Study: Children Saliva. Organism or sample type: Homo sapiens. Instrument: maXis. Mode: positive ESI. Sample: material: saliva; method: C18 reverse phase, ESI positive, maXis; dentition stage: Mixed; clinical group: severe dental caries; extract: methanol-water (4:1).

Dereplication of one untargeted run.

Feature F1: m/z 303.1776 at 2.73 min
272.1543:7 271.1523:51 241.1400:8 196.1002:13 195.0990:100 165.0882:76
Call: Composition C11H23N6O4+; not identified further.
Peaks:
- 165.0882: C6H9N6+
- 195.0990: C9H13N3O2+•
- 241.1400: C9H17N6O2+ loss of C2H6O2
- 271.1523: C10H19N6O3+ loss of CH4O

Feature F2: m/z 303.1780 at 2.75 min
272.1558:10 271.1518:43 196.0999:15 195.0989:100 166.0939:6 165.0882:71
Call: Composition C11H23N6O4+; not identified further.
Peaks:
- 165.0882: C6H9N6+
- 195.0989: C9H13N3O2+•
- 271.1518: C10H19N6O3+ loss of CH4O

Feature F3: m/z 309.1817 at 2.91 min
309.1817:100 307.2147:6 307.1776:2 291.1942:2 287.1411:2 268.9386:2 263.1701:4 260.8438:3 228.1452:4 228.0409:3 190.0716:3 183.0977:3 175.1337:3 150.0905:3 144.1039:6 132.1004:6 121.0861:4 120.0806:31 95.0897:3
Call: Bestatin, CC(C)CC(NC(=O)C(O)C(N)Cc1ccccc1)C(=O)O or a close isomer (C16H24N2O4, [M+H]+).
Peaks:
- 120.0806: C8H10N+
- 150.0905: C9H12NO+
- 175.1337: C9H19O3+
Candidates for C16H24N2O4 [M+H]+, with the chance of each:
- Bestatin, CC(C)CC(NC(=O)C(O)C(N)Cc1ccccc1)C(=O)O: 0.44
- none of these: 0.56

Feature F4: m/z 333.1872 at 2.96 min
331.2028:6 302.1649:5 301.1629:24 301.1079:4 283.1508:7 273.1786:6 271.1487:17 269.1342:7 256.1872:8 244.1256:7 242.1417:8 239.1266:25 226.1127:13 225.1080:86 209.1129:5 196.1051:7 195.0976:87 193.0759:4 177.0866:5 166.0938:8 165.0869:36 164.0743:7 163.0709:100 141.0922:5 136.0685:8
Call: Ion C12H25N6O5+, likely [M+H]+ of C12H24N6O5; structure open.
Peaks:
- 163.0709: C5H11N2O4+
- 165.0869: C5H13N2O4+
- 177.0866: C6H13N2O4+
- 195.0976: C6H15N2O5+
- 209.1129: C7H17N2O5+
- 269.1342: C10H17N6O3+ loss of C2H8O2
- 283.1508: C11H19N6O3+ loss of CH6O2
- 301.1629: C11H21N6O4+ loss of CH4O
Candidates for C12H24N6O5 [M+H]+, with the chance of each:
- COCN(COC)c1nc(NCO)nc(N(COC)COC)n1: 0.47
- COCNc1nc(N(CO)COC)nc(N(COC)COC)n1: 0.30
- none of these: 0.23

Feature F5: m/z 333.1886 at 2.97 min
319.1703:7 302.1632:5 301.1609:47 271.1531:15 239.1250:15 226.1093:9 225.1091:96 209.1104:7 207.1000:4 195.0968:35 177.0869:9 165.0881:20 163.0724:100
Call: Ion C12H25N6O5+, likely [M+H]+ of C12H24N6O5; structure open.
Peaks:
- 163.0724: C6H7N6+
- 165.0881: C6H9N6+
- 195.0968: C6H15N2O5+
- 225.1091: C10H15N3O3+•
- 239.1250: C9H15N6O2+ loss of C3H10O3
- 301.1609: C11H21N6O4+ loss of CH4O
- 319.1703: C11H23N6O5+ loss of CH2
Candidates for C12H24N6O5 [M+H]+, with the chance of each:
- COCN(COC)c1nc(NCO)nc(N(COC)COC)n1: 0.47
- COCNc1nc(N(CO)COC)nc(N(COC)COC)n1: 0.30
- none of these: 0.23
